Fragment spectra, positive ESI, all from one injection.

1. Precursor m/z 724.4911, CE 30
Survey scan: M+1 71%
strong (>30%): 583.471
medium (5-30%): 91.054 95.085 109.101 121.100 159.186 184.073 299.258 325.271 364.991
Composition C40H71NO8P+; not identified further. Likely class: Glycerophospholipids. RT 8.7 min.
Peaks: 91.054: C7H7+ | 95.085: C7H11+ | 109.101: C8H13+ | 121.100: C9H13+ | 184.073: C5H15NO4P+ | 299.258: C18H35O3+ | 583.471: C38H63O4+ (C2H8NO4P lost)

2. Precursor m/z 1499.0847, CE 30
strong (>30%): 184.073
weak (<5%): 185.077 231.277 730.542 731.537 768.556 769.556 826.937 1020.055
Not annotated. RT 8.9 min.

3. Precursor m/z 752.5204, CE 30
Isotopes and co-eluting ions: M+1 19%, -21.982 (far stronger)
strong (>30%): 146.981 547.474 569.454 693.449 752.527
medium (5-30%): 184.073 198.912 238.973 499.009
C40H76NNaO8P+; most likely C40H76NO8P as [M+Na]+. No structure assigned. Likely class: Glycerophospholipids. RT 8.8 min.
Peaks: 146.981: C2H5NaO4P+ | 547.474: C38H61NO+• | 752.527: C40H76NNaO8P+ precursor

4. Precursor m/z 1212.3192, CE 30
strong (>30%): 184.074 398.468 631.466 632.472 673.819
No confident match or formula. RT 8.8 min.

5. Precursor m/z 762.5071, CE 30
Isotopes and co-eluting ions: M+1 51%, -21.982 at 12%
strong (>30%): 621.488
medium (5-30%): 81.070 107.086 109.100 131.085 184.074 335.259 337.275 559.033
Composition C43H73NO8P+; not identified further. RT 8.8 min.
Peaks: 81.070: C6H9+ | 107.086: C8H11+ | 109.100: C8H13+ | 131.085: C10H11+ | 184.074: C5H15NO4P+ | 621.488: C37H68NO4P+•

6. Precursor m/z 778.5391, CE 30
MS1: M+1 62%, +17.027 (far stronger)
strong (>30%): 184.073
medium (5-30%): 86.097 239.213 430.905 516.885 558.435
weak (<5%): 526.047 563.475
Fragments are those of a phosphatidylcholine. Mass fits PC 36:6, C44H76NO8P, as [M+H]+. RT 8.8 min.
Peaks: 86.097: C5H12N+ | 184.073: C5H15NO4P+

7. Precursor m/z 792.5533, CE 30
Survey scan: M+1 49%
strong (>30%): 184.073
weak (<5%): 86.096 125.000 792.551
Ion formula probably C45H79NO8P+. RT 8.8 min.
Peaks: 184.073: C5H15NO4P+ | 792.551: C45H79NO8P+ precursor

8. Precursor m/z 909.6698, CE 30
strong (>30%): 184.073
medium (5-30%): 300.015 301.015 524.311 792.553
Unknown. RT 8.8 min.

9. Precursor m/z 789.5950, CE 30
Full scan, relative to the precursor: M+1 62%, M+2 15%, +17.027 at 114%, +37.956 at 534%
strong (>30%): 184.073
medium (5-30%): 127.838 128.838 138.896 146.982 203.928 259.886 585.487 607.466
Unknown. RT 8.8 min.

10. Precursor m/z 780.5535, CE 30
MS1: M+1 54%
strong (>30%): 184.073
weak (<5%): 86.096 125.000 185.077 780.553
C44H79NO8P+; most likely C44H78NO8P as [M+H]+. No structure assigned. Likely class: Glycerophospholipids. RT 8.8 min.
Peaks: 184.073: C5H15NO4P+ | 780.553: C44H79NO8P+ precursor

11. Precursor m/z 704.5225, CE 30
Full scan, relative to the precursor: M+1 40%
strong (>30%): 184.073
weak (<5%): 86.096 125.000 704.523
[M+H]+ of PC 30:1, C38H74NO8P. RT 8.7 min.
Peaks: 184.073: C5H15NO4P+ | 704.523: C38H75NO8P+ precursor

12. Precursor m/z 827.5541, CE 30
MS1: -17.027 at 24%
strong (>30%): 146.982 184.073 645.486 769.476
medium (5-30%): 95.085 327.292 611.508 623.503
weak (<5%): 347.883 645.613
Not annotated. RT 8.8 min.

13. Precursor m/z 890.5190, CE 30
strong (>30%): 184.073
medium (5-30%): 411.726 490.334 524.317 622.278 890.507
No confident match or formula. RT 8.9 min.

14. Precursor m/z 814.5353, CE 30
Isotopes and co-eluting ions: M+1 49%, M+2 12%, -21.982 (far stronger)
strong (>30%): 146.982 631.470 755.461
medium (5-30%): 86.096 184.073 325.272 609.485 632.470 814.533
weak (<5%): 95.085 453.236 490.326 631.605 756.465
C45H78NNaO8P+; most likely C45H78NO8P as [M+Na]+. No structure assigned. Likely class: Glycerophospholipids. RT 8.7 min.
Peaks: 86.096: C5H12N+ | 146.982: C2H5NaO4P+ | 325.272: C20H37O3+ | 755.461: C42H69NaO8P+ (C3H9N lost) | 814.533: C45H78NNaO8P+ precursor

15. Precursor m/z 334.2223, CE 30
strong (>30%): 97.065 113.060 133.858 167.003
Composition C16H32NO6+; not identified further. RT 8.7 min.
Peaks: 97.065: C6H9O+ | 113.060: C6H9O2+

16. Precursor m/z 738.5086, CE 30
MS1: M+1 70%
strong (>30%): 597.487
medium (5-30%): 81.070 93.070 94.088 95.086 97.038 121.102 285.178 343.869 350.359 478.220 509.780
[M+H]+ of PE 36:5, C41H72NO8P (rule-based lipid annotation). RT 8.8 min.
Peaks: 81.070: C6H9+ | 93.070: C7H9+ | 95.086: C7H11+ | 121.102: C9H13+ | 597.487: C39H65O4+ (C2H8NO4P lost)

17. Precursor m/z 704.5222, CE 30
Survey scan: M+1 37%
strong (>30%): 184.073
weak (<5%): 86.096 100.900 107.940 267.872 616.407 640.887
Lipid: PC 30:1 (C38H74NO8P, [M+H]+). RT 8.8 min.
Peaks: 184.073: C5H15NO4P+

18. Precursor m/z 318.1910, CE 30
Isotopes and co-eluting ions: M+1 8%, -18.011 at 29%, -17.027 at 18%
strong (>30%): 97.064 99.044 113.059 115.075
Composition C15H28NO6+; not identified further. RT 8.8 min.
Peaks: 97.064: C6H9O+ | 99.044: C5H7O2+ | 113.059: C6H9O2+ | 115.075: C6H11O2+

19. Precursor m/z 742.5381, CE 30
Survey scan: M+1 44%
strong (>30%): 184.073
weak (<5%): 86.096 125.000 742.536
C41H77NO8P+; most likely C41H76NO8P as [M+H]+. No structure assigned. Likely class: Glycerophospholipids. RT 8.8 min.
Peaks: 184.073: C5H15NO4P+ | 742.536: C41H77NO8P+ precursor

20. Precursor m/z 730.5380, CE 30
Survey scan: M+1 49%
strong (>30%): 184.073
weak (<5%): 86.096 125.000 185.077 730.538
Composition C40H77NO8P+; not identified further. Likely class: Glycerophospholipids. RT 8.8 min.
Peaks: 184.073: C5H15NO4P+ | 730.538: C40H77NO8P+ precursor

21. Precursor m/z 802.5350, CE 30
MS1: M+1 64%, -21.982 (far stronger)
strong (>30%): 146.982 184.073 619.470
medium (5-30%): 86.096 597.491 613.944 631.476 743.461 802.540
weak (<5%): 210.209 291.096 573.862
C44H78NNaO8P+; most likely C44H78NO8P as [M+Na]+. No structure assigned. Likely class: Glycerophospholipids. RT 8.8 min.
Peaks: 86.096: C5H12N+ | 146.982: C2H5NaO4P+ | 291.096: C10H21NaO6P+ | 743.461: C41H69NaO8P+ (C3H9N lost) | 802.540: C44H78NNaO8P+ precursor

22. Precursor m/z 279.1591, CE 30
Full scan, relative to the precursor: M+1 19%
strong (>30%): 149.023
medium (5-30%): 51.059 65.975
Composition C16H23O4+; not identified further. Likely class: Benzene and substituted derivatives. RT 8.7 min.
Structure candidates for C16H22O4 [M+H]+, most likely first: Dibutyl phthalate, CCCCOC(=O)c1ccccc1C(=O)OCCCC: 0.26 | Octyl hydrogen phthalate, CCCCCCCCOC(=O)c1ccccc1C(=O)O: 0.05 | Diisobutyl phthalate, CC(C)COC(=O)c1ccccc1C(=O)OCC(C)C: 0.04 | other: 0.65
Peaks: 149.023: C8H5O3+ (C8H18O lost)

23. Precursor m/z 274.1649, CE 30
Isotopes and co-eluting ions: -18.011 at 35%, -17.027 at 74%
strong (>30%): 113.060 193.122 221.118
Composition C13H24NO5+; not identified further. RT 8.8 min.
Peaks: 113.060: C6H9O2+ (C7H15NO3 lost) | 193.122: C12H17O2+ (CH7NO3 lost)

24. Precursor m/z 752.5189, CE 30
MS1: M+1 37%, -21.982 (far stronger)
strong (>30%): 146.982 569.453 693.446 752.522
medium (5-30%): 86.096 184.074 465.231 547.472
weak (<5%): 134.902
C40H76NNaO8P+; most likely C40H76NO8P as [M+Na]+. No structure assigned. RT 8.9 min.
Peaks: 86.096: C5H12N+ | 146.982: C2H5NaO4P+ | 547.472: C35H63O4+ | 693.446: C37H67NaO8P+ (C3H9N lost) | 752.522: C40H76NNaO8P+ precursor

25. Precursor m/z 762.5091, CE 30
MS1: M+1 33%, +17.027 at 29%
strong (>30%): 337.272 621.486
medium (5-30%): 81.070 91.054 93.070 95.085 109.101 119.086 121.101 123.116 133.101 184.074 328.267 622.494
Composition C43H73NO8P+; not identified further. Likely class: Glycerophospholipids. RT 8.9 min.
Peaks: 81.070: C6H9+ | 91.054: C7H7+ | 93.070: C7H9+ | 95.085: C7H11+ | 109.101: C8H13+ | 119.086: C9H11+ | 121.101: C9H13+ | 123.116: C9H15+ | 133.101: C10H13+ | 337.272: C21H37O3+ | 621.486: C41H65O4+ (C2H8NO4P lost) | 622.494: C37H69NO4P+ (C6H4O4 lost)

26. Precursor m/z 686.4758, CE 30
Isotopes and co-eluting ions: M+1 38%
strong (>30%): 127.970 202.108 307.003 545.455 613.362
PE 32:3, C37H68NO8P, [M+H]+; phosphatidylethanolamine by its class-specific fragments. RT 8.8 min.
Peaks: 545.455: C35H61O4+ (C2H8NO4P lost)

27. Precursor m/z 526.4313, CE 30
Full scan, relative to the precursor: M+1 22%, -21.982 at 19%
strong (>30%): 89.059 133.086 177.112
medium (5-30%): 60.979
C27H60NO8+; most likely C27H56O8 as [M+NH4]+. No structure assigned. RT 8.8 min.
Structure candidates for C27H56O8 [M+NH4]+, most likely first: CCCCCCCCCCCCCOCCOCCOCCOCCOCCOCCOCCO: 0.19 | CCCCCCCCCCCC(C)OCCOCCOCCOCCOCCOCCOCCO (in silico): 0.10 | other: 0.71

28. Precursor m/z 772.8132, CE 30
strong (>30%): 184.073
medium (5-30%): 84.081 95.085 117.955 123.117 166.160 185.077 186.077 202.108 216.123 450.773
No confident match or formula. RT 8.9 min.

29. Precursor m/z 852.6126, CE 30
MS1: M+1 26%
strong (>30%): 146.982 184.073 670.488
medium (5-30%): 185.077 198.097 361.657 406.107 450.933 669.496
No annotation. RT 8.8 min.

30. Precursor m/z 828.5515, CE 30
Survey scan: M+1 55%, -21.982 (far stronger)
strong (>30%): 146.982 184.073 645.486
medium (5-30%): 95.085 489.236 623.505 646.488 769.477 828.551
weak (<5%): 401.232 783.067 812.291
C46H80NNaO8P+; most likely C46H80NO8P as [M+Na]+. No structure assigned. RT 8.9 min.
Peaks: 95.085: C7H11+ | 146.982: C2H5NaO4P+ | 489.236: C25H39NaO6P+ | 623.505: C44H65NO+• | 769.477: C43H71NaO8P+ (C3H9N lost) | 828.551: C46H80NNaO8P+ precursor

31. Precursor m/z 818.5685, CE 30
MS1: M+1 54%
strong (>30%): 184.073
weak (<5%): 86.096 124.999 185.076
C47H81NO8P+; most likely C47H80NO8P as [M+H]+. No structure assigned. Likely class: Glycerophospholipids. RT 8.9 min.
Peaks: 86.096: C5H12N+ | 184.073: C5H15NO4P+

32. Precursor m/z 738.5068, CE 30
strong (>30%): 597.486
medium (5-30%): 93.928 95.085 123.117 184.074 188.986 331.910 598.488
Composition C41H73NO8P+; not identified further. Likely class: Glycerophospholipids. RT 8.9 min.
Peaks: 95.085: C7H11+ | 123.117: C9H15+ | 184.074: C5H15NO4P+ | 597.486: C39H65O4+ (C2H8NO4P lost)

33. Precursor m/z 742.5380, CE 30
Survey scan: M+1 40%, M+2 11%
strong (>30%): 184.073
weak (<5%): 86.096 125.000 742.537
C41H77NO8P+; most likely C41H76NO8P as [M+H]+. No structure assigned. Likely class: Glycerophospholipids. RT 8.9 min.
Peaks: 184.073: C5H15NO4P+ | 742.537: C41H77NO8P+ precursor

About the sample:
Organism or sample type: Caenorhabditis elegans
Instrument: Thermo Orbitrap ID-X Tribrid
Sample metadata: material: whole worms (day 1 adults); medium: NGM plates with OP50, 51 mM NaCl; time: day 1 adult; genotype: osm-8(dr170) ptr-23(dr180) double mutant; method: positive mode lipidomics, C18; sample source: C.Elegans tissue
Project: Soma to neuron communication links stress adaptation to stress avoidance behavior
